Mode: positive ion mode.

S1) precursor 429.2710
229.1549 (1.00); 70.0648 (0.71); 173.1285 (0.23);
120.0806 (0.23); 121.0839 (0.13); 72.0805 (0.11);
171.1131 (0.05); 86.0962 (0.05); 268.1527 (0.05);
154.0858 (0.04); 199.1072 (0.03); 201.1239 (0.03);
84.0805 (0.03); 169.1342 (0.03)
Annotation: Likely formula C20H36N4O6 ([M+H]+, ion C20H37N4O6+). (p = 0.99). Eluted at 218 s.
Peaks: 70.0648 = C4H8N+ | 72.0805 = C4H10N+ | 86.0962 = C5H12N+ | 120.0806 = C8H10N+ | 154.0858 = C8H12NO2+ | 171.1131 = C8H15N2O2+ | 173.1285 = C8H17N2O2+ | 229.1549 = C11H21N2O3+

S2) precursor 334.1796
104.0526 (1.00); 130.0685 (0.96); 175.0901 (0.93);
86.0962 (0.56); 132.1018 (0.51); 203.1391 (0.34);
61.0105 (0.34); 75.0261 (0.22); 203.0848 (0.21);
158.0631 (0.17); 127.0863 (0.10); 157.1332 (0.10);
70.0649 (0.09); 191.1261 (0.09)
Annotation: Likely formula C14H27N3O4S ([M+H]+, ion C14H28N3O4S+). (p = 0.99). Eluted at 220 s.
Chance of each structure for C14H27N3O4S [M+H]+: Met-Ala-Leu, CSCCC(N)C(=O)NC(C)C(=O)NC(CC(C)C)C(=O)O 20% | Met-Ala-Ile, CCC(C)C(NC(=O)C(C)NC(=O)C(N)CCSC)C(=O)O 3% | something else 77%
Peaks: 61.0105 = C2H5S+ | 70.0649 = C4H8N+ | 75.0261 = C3H7S+ | 86.0962 = C5H12N+ | 104.0526 = C4H10NS+ | 127.0863 = C6H11N2O+ | 130.0685 = C6H12NS+ | 132.1018 = C6H14NO2+ | 157.1332 = C8H17N2O+ | 158.0631 = C7H12NOS+ | 175.0901 = C7H15N2OS+ | 203.0848 = C8H15N2O2S+ | 203.1391 = C9H19N2O3+

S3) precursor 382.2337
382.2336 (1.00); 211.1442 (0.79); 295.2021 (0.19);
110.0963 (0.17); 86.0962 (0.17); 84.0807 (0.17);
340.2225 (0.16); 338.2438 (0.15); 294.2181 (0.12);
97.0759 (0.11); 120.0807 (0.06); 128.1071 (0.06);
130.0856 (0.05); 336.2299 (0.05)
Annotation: Ion formula probably C19H32N3O5+. (p = 0.65). Eluted at 221 s.
Peaks: 84.0807 = C5H10N+ | 86.0962 = C5H12N+ | 97.0759 = C5H9N2+ | 110.0963 = C7H12N+ | 120.0807 = C8H10N+ | 128.1071 = C7H14NO+ | 130.0856 = C6H12NO2+ | 211.1442 = C11H19N2O2+ | 294.2181 = C16H28N3O2+ | 295.2021 = C16H27N2O3+ | 338.2438 = C18H32N3O3+ | 340.2225 = C17H30N3O4+ | 382.2336 = precursor

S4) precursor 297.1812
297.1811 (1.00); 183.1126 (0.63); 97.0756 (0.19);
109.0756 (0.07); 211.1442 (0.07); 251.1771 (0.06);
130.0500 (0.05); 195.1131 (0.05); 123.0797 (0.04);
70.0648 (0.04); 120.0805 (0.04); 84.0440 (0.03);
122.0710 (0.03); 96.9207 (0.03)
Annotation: Ion formula C15H25N2O4+; adduct and structure open. (p = 0.93). Eluted at 221 s.
Peaks: 70.0648 = C4H8N+ | 84.0440 = C4H6NO+ | 97.0756 = C5H9N2+ | 109.0756 = C6H9N2+ | 120.0805 = C8H10N+ | 123.0797 = C8H11O+ | 130.0500 = C5H8NO3+ | 183.1126 = C9H15N2O2+ | 195.1131 = C10H15N2O2+ | 211.1442 = C11H19N2O2+ | 297.1811 = precursor

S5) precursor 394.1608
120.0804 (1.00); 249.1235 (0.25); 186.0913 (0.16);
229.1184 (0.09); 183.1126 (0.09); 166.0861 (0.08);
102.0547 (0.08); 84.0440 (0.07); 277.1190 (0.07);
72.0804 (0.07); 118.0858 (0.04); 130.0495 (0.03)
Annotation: Likely formula C18H23N3O7 ([M+H]+, ion C18H24N3O7+). (p = 1.00). Eluted at 228 s.
Peaks: 72.0804 = C4H10N+ | 84.0440 = C4H6NO+ | 102.0547 = C4H8NO2+ | 120.0804 = C8H10N+ | 166.0861 = C9H12NO2+ | 183.1126 = C9H15N2O2+ | 186.0913 = C12H12NO+ | 229.1184 = C10H17N2O4+ | 249.1235 = C13H17N2O3+ | 277.1190 = C14H17N2O4+

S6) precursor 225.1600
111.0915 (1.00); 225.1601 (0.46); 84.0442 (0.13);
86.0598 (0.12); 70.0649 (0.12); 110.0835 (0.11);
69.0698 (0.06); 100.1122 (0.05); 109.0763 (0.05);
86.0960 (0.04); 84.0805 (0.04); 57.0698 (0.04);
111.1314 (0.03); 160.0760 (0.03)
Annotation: Ion formula C12H21N2O2+; adduct and structure open. (p = 0.99). Eluted at 230 s.
Peaks: 69.0698 = C5H9+ | 70.0649 = C4H8N+ | 84.0442 = C4H6NO+ | 86.0598 = C4H8NO+ | 86.0960 = C5H12N+ | 100.1122 = C6H14N+ | 109.0763 = C6H9N2+ | 111.0915 = C6H11N2+ | 225.1601 = precursor

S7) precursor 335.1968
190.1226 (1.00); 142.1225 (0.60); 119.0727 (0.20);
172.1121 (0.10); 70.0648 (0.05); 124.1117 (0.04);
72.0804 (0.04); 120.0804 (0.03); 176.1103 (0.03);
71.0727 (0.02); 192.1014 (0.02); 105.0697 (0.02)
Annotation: Likely formula C18H26N2O4 ([M+H]+, ion C18H27N2O4+). (p = 0.95). Eluted at 230 s.
Chance of each structure for C18H26N2O4 [M+H]+: CC(=O)C(C)NC(Cc1ccccc1)C(=O)NC(C(=O)O)C(C)C (in silico) 14% | something else 86%
Peaks: 70.0648 = C4H8N+ | 119.0727 = C8H9N+• | 124.1117 = C8H14N+ | 142.1225 = C8H16NO+ | 172.1121 = C12H14N+ | 190.1226 = C12H16NO+

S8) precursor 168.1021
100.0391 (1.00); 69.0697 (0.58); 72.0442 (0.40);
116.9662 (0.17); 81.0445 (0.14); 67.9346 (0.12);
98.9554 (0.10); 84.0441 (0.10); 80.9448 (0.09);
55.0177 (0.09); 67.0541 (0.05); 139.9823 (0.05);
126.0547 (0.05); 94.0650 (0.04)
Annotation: Ion formula C9H14NO2+; adduct and structure open. May be an in-source fragment. (p = 0.99). Eluted at 231 s.
Peaks: 55.0177 = C3H3O+ | 67.0541 = C5H7+ | 69.0697 = C5H9+ | 72.0442 = C3H6NO+ | 84.0441 = C4H6NO+ | 94.0650 = C6H8N+ | 100.0391 = C4H6NO2+ | 126.0547 = C6H8NO2+

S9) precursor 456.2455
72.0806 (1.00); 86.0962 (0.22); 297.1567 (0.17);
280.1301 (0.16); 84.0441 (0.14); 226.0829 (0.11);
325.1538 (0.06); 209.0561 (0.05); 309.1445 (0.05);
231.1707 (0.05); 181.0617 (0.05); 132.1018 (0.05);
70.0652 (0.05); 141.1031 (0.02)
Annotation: Ion formula C20H34N5O7+; adduct and structure open. (p = 0.95). Eluted at 232 s.
Peaks: 70.0652 = C4H8N+ | 72.0806 = C4H10N+ | 84.0441 = C4H6NO+ | 86.0962 = C5H12N+ | 132.1018 = C6H14NO2+ | 209.0561 = C9H9N2O4+ | 226.0829 = C9H12N3O4+ | 231.1707 = C11H23N2O3+ | 280.1301 = C15H20O5+• | 297.1567 = C15H23NO5+• | 309.1445 = C15H21N2O5+ | 325.1538 = C19H21N2O3+

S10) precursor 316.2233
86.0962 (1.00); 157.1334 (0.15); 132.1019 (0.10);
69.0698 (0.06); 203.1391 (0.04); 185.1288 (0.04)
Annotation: Likely formula C15H29N3O4 ([M+H]+, ion C15H30N3O4+). (p = 0.99). Eluted at 233 s.
Chance of each structure for C15H29N3O4 [M+H]+: Leu-Ala-Leu, CC(C)CC(N)C(=O)NC(C)C(=O)NC(CC(C)C)C(=O)O 13% | something else 87%
Peaks: 69.0698 = C5H9+ | 86.0962 = C5H12N+ | 132.1019 = C6H14NO2+ | 157.1334 = C8H17N2O+ | 203.1391 = C9H19N2O3+

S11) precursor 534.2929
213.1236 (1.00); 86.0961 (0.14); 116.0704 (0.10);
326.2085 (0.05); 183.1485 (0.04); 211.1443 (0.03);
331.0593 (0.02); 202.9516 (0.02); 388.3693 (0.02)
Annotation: Likely formula C26H39N5O7 ([M+H]+, ion C26H40N5O7+). (p = 0.92). Eluted at 234 s.
Peaks: 86.0961 = C5H12N+ | 116.0704 = C5H10NO2+ | 213.1236 = C10H17N2O3+

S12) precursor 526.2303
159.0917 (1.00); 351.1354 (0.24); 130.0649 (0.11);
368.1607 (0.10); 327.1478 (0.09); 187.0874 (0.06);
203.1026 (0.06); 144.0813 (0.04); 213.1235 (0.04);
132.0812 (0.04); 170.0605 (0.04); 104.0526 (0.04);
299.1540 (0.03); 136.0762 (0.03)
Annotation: Likely formula C26H31N5O7 ([M+H]+, ion C26H32N5O7+). (p = 0.95). Eluted at 237 s.
Chance of each structure for C26H31N5O7 [M+H]+: CC(O)C(NC(=O)CN)C(=O)NC(Cc1c[nH]c2ccccc12)C(=O)NC(Cc1ccc(O)cc1)C(=O)O (in silico) 19% | something else 81%
Peaks: 130.0649 = C9H8N+ | 144.0813 = C10H10N+ | 159.0917 = C10H11N2+ | 203.1026 = C8H15N2O4+ | 351.1354 = C23H17N3O+• | 368.1607 = C20H22N3O4+

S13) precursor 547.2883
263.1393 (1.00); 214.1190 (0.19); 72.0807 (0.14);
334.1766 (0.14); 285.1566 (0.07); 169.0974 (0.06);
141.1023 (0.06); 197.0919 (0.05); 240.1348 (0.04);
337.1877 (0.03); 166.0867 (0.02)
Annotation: Likely formula C26H38N6O7 ([M+H]+, ion C26H39N6O7+). Class: Polypeptides. (p = 1.00). Eluted at 238 s.
Chance of each structure for C26H38N6O7 [M+H]+: CC(NC(=O)C(CC(N)=O)NC(=O)C(N)C(C)C)C(=O)N1CCCC1C(=O)NC(Cc1ccccc1)C(=O)O (in silico) 16% | something else 84%
Peaks: 72.0807 = C4H10N+ | 141.1023 = C7H13N2O+ | 169.0974 = C8H13N2O2+ | 197.0919 = C9H13N2O3+ | 214.1190 = C9H16N3O3+ | 263.1393 = C14H19N2O3+ | 334.1766 = C17H24N3O4+

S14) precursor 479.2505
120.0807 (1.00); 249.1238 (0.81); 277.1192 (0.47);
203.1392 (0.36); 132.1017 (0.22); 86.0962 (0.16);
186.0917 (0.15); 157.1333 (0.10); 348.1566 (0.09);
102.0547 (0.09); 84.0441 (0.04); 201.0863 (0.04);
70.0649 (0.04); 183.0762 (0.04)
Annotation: Likely formula C23H34N4O7 ([M+H]+, ion C23H35N4O7+). (p = 1.00). Eluted at 238 s.
Peaks: 86.0962 = C5H12N+ | 102.0547 = C4H8NO2+ | 120.0807 = C8H10N+ | 132.1017 = C6H14NO2+ | 157.1333 = C8H17N2O+ | 186.0917 = C12H12NO+ | 203.1392 = C9H19N2O3+ | 249.1238 = C13H17N2O3+

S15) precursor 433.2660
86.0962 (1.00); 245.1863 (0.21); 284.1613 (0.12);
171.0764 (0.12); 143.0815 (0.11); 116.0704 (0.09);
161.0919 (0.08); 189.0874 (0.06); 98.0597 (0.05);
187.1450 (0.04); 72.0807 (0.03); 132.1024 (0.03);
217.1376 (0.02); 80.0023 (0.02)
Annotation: Likely formula C19H36N4O7 ([M+H]+, ion C19H37N4O7+). (p = 0.99). Eluted at 239 s.
Peaks: 86.0962 = C5H12N+ | 98.0597 = C5H8NO+ | 116.0704 = C5H10NO2+ | 143.0815 = C6H11N2O2+ | 161.0919 = C6H13N2O3+ | 171.0764 = C7H11N2O3+ | 189.0874 = C7H13N2O4+ | 245.1863 = C12H25N2O3+

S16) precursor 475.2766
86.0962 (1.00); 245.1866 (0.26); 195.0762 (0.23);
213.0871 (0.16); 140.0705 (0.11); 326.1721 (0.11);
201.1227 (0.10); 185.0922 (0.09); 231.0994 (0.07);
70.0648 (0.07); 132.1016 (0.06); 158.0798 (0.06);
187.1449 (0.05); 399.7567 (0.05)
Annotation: Likely formula C21H38N4O8 ([M+H]+, ion C21H39N4O8+). Class: Polypeptides. (p = 0.98). Eluted at 240 s.
Peaks: 70.0648 = C4H8N+ | 86.0962 = C5H12N+ | 132.1016 = C6H14NO2+ | 140.0705 = C7H10NO2+ | 185.0922 = C8H13N2O3+ | 187.1449 = C9H19N2O2+ | 195.0762 = C9H11N2O3+ | 201.1227 = C9H17N2O3+ | 213.0871 = C9H13N2O4+ | 245.1866 = C12H25N2O3+ | 326.1721 = C17H26O6+•

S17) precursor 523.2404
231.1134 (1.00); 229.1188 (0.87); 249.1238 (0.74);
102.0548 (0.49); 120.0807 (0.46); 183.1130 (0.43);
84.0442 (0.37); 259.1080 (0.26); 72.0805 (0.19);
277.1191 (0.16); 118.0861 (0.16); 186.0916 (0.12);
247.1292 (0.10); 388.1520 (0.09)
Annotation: Likely formula C24H34N4O9 ([M+H]+, ion C24H35N4O9+). (p = 1.00). Eluted at 240 s.
Chance of each structure for C24H34N4O9 [M+H]+: CC(C)C(NC(=O)C(CCC(=O)O)NC(=O)C(Cc1ccccc1)NC(=O)C(N)CCC(=O)O)C(=O)O (in silico) 22% | something else 78%
Peaks: 72.0805 = C4H10N+ | 84.0442 = C4H6NO+ | 102.0548 = C4H8NO2+ | 118.0861 = C5H12NO2+ | 120.0807 = C8H10N+ | 183.1130 = C9H15N2O2+ | 186.0916 = C12H12NO+ | 229.1188 = C10H17N2O4+ | 231.1134 = C13H15N2O2+ | 247.1292 = C10H19N2O5+ | 249.1238 = C13H17N2O3+ | 259.1080 = C14H15N2O3+

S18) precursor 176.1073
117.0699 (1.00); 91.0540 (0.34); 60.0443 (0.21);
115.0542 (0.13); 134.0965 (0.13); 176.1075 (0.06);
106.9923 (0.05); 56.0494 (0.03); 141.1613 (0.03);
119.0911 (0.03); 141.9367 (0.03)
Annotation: Ion formula C11H14NO+; adduct and structure open. (p = 1.00). Eluted at 241 s.
Chance of each structure for C11H13NO [M+H]+: 4-benzyl-2-methyl-4,5-dihydro-1,3-oxazole, CC1=NC(Cc2ccccc2)CO1 13% | something else 87%
Peaks: 60.0443 = C2H6NO+ | 91.0540 = C7H7+ | 115.0542 = C9H7+ | 117.0699 = C9H9+ | 134.0965 = C9H12N+ | 176.1075 = precursor

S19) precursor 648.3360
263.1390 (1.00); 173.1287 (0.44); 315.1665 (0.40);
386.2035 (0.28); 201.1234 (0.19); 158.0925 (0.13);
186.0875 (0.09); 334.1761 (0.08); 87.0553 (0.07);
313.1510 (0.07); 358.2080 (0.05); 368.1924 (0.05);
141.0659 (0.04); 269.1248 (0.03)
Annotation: Likely formula C30H45N7O9 ([M+H]+, ion C30H46N7O9+). (p = 0.99). Eluted at 242 s.
Chance of each structure for C30H45N7O9 [M+H]+: CC(NC(=O)C(CC(N)=O)NC(=O)C(NC(=O)C(N)C(C)O)C(C)C)C(=O)N1CCCC1C(=O)NC(Cc1ccccc1)C(=O)O (in silico) 12% | something else 88%
Peaks: 87.0553 = C3H7N2O+ | 141.0659 = C6H9N2O2+ | 158.0925 = C6H12N3O2+ | 173.1287 = C8H17N2O2+ | 186.0875 = C7H12N3O3+ | 201.1234 = C9H17N2O3+ | 263.1390 = C14H19N2O3+ | 313.1510 = C13H21N4O5+ | 315.1665 = C13H23N4O5+ | 386.2035 = C16H28N5O6+

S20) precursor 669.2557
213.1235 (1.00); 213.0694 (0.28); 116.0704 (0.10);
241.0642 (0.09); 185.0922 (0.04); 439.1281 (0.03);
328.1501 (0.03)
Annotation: Likely formula C28H40N6O11S ([M+H]+, ion C28H41N6O11S+). (p = 0.94). Eluted at 243 s.
Peaks: 116.0704 = C5H10NO2+ | 185.0922 = C8H13N2O3+ | 213.1235 = C10H17N2O3+

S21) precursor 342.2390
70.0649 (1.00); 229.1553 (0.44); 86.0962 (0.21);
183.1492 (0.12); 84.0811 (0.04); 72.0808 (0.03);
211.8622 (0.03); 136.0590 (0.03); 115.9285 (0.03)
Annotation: diprotin A, CCC(C)C(N)C(=O)N1CCCC1C(=O)NC(C(=O)O)C(C)CC or a close isomer (C17H31N3O4, [M+H]+). (p = 0.96). Eluted at 245 s.
Chance of each structure for C17H31N3O4 [M+H]+: diprotin A, CCC(C)C(N)C(=O)N1CCCC1C(=O)NC(C(=O)O)C(C)CC 15% | Leu-Pro-Ile, CCC(C)C(NC(=O)C1CCCN1C(=O)C(N)CC(C)C)C(=O)O 4% | Ile-Pro-Leu, CCC(C)C(N)C(=O)N1CCCC1C(=O)NC(CC(C)C)C(=O)O 4% | something else 77%
Peaks: 70.0649 = C4H8N+ | 84.0811 = C5H10N+ | 86.0962 = C5H12N+ | 183.1492 = C10H19N2O+ | 229.1553 = C11H21N2O3+

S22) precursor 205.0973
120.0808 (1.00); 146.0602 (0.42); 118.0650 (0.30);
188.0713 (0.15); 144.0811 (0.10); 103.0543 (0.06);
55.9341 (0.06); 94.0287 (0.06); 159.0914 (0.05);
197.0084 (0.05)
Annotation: Ion formula C11H13N2O2+; adduct and structure open. (p = 1.00). Eluted at 247 s.
Peaks: 94.0287 = C5H4NO+ | 103.0543 = C8H7+ | 118.0650 = C8H8N+ | 120.0808 = C8H10N+ | 144.0811 = C10H10N+ | 146.0602 = C9H8NO+ | 159.0914 = C10H11N2+ | 188.0713 = C11H10NO2+

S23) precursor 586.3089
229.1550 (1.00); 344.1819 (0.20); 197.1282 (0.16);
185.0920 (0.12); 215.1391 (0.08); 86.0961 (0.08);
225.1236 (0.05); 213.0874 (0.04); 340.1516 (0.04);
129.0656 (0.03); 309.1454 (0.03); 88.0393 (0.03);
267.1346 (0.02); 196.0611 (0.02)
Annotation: Likely formula C26H43N5O10 ([M+H]+, ion C26H44N5O10+). (p = 0.98). Eluted at 248 s.
Peaks: 86.0961 = C5H12N+ | 185.0920 = C8H13N2O3+ | 197.1282 = C10H17N2O2+ | 213.0874 = C9H13N2O4+ | 215.1391 = C10H19N2O3+ | 225.1236 = C11H17N2O3+ | 229.1550 = C11H21N2O3+ | 344.1819 = C15H26N3O6+

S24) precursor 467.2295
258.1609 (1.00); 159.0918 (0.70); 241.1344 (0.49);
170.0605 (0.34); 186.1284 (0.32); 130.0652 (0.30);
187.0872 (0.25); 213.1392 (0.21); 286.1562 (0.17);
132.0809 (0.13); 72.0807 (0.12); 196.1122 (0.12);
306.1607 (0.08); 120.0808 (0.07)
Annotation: Likely formula C25H30N4O5 ([M+H]+, ion C25H31N4O5+). (p = 0.99). Eluted at 249 s.
Chance of each structure for C25H30N4O5 [M+H]+: CC(C)C(NC(=O)C(N)Cc1c[nH]c2ccccc12)C(=O)NC(Cc1ccc(O)cc1)C(=O)O 44% | CC(C)C(N)C(=O)NC(Cc1c[nH]c2ccccc12)C(=O)NC(Cc1ccc(O)cc1)C(=O)O 33% | something else 23%
Peaks: 72.0807 = C4H10N+ | 120.0808 = C8H10N+ | 130.0652 = C9H8N+ | 132.0809 = C9H10N+ | 159.0918 = C10H11N2+ | 170.0605 = C11H8NO+ | 186.1284 = C13H16N+ | 187.0872 = C11H11N2O+ | 196.1122 = C14H14N+ | 213.1392 = C14H17N2+ | 258.1609 = C17H22O2+• | 286.1562 = C18H22O3+• | 306.1607 = C19H20N3O+

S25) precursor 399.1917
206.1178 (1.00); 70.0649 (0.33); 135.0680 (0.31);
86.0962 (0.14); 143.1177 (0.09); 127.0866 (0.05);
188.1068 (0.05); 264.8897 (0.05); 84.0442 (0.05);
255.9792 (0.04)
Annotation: Likely formula C22H26N2O5 ([M+H]+, ion C22H27N2O5+). (p = 0.75). Eluted at 251 s.
Peaks: 70.0649 = C4H8N+ | 84.0442 = C4H6NO+ | 86.0962 = C5H12N+ | 127.0866 = C6H11N2O+ | 135.0680 = C8H9NO+• | 143.1177 = C7H15N2O+ | 188.1068 = C12H14NO+ | 206.1178 = C12H16NO2+

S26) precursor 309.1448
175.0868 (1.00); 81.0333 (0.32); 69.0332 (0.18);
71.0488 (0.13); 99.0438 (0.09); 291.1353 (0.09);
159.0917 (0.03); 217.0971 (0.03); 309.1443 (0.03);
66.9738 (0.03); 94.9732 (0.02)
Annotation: Likely formula C15H20N2O5 ([M+H]+, ion C15H21N2O5+). (p = 0.96). Eluted at 252 s.
Chance of each structure for C15H20N2O5 [M+H]+: Cc1cc2ncc(=O)n(CC(O)C(O)C(O)CO)c2cc1C 44% | something else 56%
Peaks: 69.0332 = C4H5O+ | 71.0488 = C4H7O+ | 81.0333 = C5H5O+ | 99.0438 = C5H7O2+ | 175.0868 = C10H11N2O+ | 309.1443 = precursor

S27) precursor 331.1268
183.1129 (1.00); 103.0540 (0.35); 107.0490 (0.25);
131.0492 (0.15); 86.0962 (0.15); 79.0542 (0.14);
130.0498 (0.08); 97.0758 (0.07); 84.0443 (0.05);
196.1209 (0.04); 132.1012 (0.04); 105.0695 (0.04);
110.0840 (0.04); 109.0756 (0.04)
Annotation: Likely formula C15H20N2O5 ([M+Na]+, ion C15H20N2NaO5+). Another ion of the same compound would help confirm this. (p = 0.92). Eluted at 252 s.
Peaks: 79.0542 = C6H7+ | 84.0443 = C4H6NO+ | 86.0962 = C5H12N+ | 97.0758 = C5H9N2+ | 103.0540 = C8H7+ | 105.0695 = C8H9+ | 107.0490 = C7H7O+ | 130.0498 = C5H8NO3+ | 131.0492 = C9H7O+ | 132.1012 = C6H14NO2+ | 183.1129 = C9H15N2O2+

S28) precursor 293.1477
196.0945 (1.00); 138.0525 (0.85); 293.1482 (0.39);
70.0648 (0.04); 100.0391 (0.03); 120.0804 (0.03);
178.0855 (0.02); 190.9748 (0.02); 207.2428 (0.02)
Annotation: Likely formula C13H22N2O4 ([M+Na]+, ion C13H22N2NaO4+). Class: Carboxylic acids and derivatives. (p = 0.97). Eluted at 253 s.
Chance of each structure for C13H22N2O4 [M+Na]+: CC(=O)NC(CC(C)C)C(=O)N1CCCC1C(=O)O 7% | CCC(C)C(NC(C)=O)C(=O)N1CCCC1C(=O)O (in silico) 4% | something else 89%
Peaks: 70.0648 = C4H8N+ | 138.0525 = C5H9NNaO2+ | 196.0945 = C8H15NNaO3+ | 293.1482 = precursor

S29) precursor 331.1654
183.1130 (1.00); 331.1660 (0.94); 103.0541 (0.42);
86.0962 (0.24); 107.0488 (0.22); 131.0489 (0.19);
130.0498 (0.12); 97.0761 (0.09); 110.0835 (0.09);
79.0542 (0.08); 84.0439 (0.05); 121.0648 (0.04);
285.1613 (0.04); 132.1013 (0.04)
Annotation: Ion formula C18H23N2O4+; adduct and structure open. (p = 0.98). Eluted at 253 s.
Chance of each structure for C18H22N2O4 [M+H]+: CC(=N)N1C2CC(OC(=O)C(CO)c3ccccc3)CC1C1OC12 12% | something else 88%
Peaks: 79.0542 = C6H7+ | 84.0439 = C4H6NO+ | 86.0962 = C5H12N+ | 97.0761 = C5H9N2+ | 103.0541 = C8H7+ | 107.0488 = C7H7O+ | 121.0648 = C8H9O+ | 130.0498 = C5H8NO3+ | 131.0489 = C9H7O+ | 132.1013 = C6H14NO2+ | 183.1130 = C9H15N2O2+ | 331.1660 = precursor

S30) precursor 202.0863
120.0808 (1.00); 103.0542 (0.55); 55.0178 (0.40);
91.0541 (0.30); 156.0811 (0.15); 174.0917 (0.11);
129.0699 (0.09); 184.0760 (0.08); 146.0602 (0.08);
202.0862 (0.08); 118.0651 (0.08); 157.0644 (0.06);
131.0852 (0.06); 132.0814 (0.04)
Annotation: Ion formula C12H12NO2+; adduct and structure open. (p = 1.00). Eluted at 255 s.
Peaks: 55.0178 = C3H3O+ | 91.0541 = C7H7+ | 103.0542 = C8H7+ | 118.0651 = C8H8N+ | 120.0808 = C8H10N+ | 129.0699 = C10H9+ | 131.0852 = C10H11+ | 146.0602 = C9H8NO+ | 156.0811 = C11H10N+ | 157.0644 = C11H9O+ | 174.0917 = C11H12NO+ | 184.0760 = C12H10NO+ | 202.0862 = precursor

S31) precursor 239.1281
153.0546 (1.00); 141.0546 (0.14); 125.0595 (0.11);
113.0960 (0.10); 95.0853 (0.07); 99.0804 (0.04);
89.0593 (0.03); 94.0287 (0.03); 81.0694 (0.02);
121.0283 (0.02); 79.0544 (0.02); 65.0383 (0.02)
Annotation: Likely formula C13H18O4 ([M+H]+, ion C13H19O4+). (p = 0.94). Eluted at 258 s.
Peaks: 95.0853 = C7H11+ | 113.0960 = C7H13O+ | 125.0595 = C7H9O2+ | 141.0546 = C7H9O3+ | 153.0546 = C8H9O3+

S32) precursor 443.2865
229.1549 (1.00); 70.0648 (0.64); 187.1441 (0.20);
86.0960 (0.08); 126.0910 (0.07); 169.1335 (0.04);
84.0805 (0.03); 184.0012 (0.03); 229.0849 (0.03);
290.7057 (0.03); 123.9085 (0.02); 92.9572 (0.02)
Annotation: Likely formula C21H38N4O6 ([M+H]+, ion C21H39N4O6+). (p = 0.98). Eluted at 259 s.
Peaks: 70.0648 = C4H8N+ | 86.0960 = C5H12N+ | 126.0910 = C7H12NO+ | 187.1441 = C9H19N2O2+ | 229.1549 = C11H21N2O3+

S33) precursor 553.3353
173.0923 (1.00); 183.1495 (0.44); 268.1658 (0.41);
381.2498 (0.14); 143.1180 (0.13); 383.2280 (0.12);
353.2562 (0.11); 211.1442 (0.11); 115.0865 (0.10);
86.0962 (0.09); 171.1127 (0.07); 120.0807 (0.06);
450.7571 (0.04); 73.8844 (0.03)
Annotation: Likely formula C26H44N6O7 ([M+H]+, ion C26H45N6O7+). Class: Polypeptides. (p = 0.99). Eluted at 260 s.
Peaks: 86.0962 = C5H12N+ | 115.0865 = C5H11N2O+ | 120.0807 = C8H10N+ | 143.1180 = C7H15N2O+ | 171.1127 = C8H15N2O2+ | 173.0923 = C7H13N2O3+ | 183.1495 = C10H19N2O+ | 211.1442 = C11H19N2O2+ | 268.1658 = C13H22N3O3+ | 381.2498 = C19H33N4O4+ | 383.2280 = C18H31N4O5+

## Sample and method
Organism: Amycolatopsis japonicum
Acquired on: Orbitrap ID-X
Preparation in this study: Agar plate cultures sampled spatially; non-targeted LC-MS/MS on Orbitrap ID-X.
This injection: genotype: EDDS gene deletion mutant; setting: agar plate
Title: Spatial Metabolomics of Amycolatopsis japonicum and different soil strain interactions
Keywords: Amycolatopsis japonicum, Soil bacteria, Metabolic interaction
